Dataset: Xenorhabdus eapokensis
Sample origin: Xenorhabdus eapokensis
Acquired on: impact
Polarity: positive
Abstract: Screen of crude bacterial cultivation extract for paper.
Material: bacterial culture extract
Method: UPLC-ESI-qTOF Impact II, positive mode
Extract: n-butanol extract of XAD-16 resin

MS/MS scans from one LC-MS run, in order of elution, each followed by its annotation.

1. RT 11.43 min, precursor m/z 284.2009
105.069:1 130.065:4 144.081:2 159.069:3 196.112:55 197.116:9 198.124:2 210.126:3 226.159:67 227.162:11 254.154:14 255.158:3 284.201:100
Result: Peaks explained: 254.154 C17H20NO+, 226.159 C16H20N+, 196.112 C14H14N+, 130.065 C9H8N+. Best ion formula, uncertain: C19H26NO+.
Structure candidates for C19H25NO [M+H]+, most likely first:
CC1=CC(C)(C)N=C2CC3(C)CC(=O)C(C(C)C)=C3C=C12 0.15
CC1=CC(C)(C)N=C2CC3(C)CC(=O)C(C(C)C)=CC3=C12 0.06
3-(4-ethyl-2-methylquinolin-6-yl)-2-methylhex-2-en-1-ol, CCCC(=C(C)CO)c1ccc2nc(C)cc(CC)c2c1 0.05
none of these 0.74

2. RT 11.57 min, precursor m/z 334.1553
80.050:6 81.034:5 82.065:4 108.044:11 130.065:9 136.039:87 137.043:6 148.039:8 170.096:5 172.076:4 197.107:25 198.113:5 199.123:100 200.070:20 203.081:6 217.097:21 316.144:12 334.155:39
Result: Peaks explained: 199.123 C13H15N2+, 197.107 C13H13N2+, 136.039 C7H6NO2+. Level 3: C20H19N3O2 | [M+H]+ | Tilivalline or isomer | c1cccc2[nH]cc(C3Nc4c(O)cccc4C(=O)N4CCCC34)c12

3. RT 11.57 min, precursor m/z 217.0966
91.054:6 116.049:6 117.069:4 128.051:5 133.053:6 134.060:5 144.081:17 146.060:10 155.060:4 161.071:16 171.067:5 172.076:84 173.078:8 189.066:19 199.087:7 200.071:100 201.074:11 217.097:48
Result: Fragments: 200.071 C12H10NO2+, 189.066 C10H9N2O2+, 172.076 C11H10NO+. Composition C12H13N2O2+; not identified further.

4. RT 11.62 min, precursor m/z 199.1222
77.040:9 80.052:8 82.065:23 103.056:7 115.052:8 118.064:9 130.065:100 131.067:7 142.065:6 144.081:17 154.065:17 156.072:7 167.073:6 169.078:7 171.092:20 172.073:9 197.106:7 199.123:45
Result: Composition C13H15N2+; not identified further. Co-elutes with 2, which gives this ion as a fragment: possibly formed in the source.

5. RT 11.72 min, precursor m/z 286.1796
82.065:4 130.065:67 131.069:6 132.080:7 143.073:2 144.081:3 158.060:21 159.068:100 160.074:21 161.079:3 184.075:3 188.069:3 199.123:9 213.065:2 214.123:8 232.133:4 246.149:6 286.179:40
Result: Main product ions: 158.060 C10H8NO+, 130.065 C9H8N+. Likely formula C18H23NO2 ([M+H]+, ion C18H24NO2+).
Structure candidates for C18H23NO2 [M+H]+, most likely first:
quinolin-4-yl-(2,2,5,5-tetramethyloxolan-3-yl)methanol, CC1(C)CC(C(O)c2ccnc3ccccc23)C(C)(C)O1 0.44
quinolin-5-yl-(2,2,5,5-tetramethyloxolan-3-yl)methanol, CC1(C)CC(C(O)c2cccc3ncccc23)C(C)(C)O1 0.05
none of these 0.51
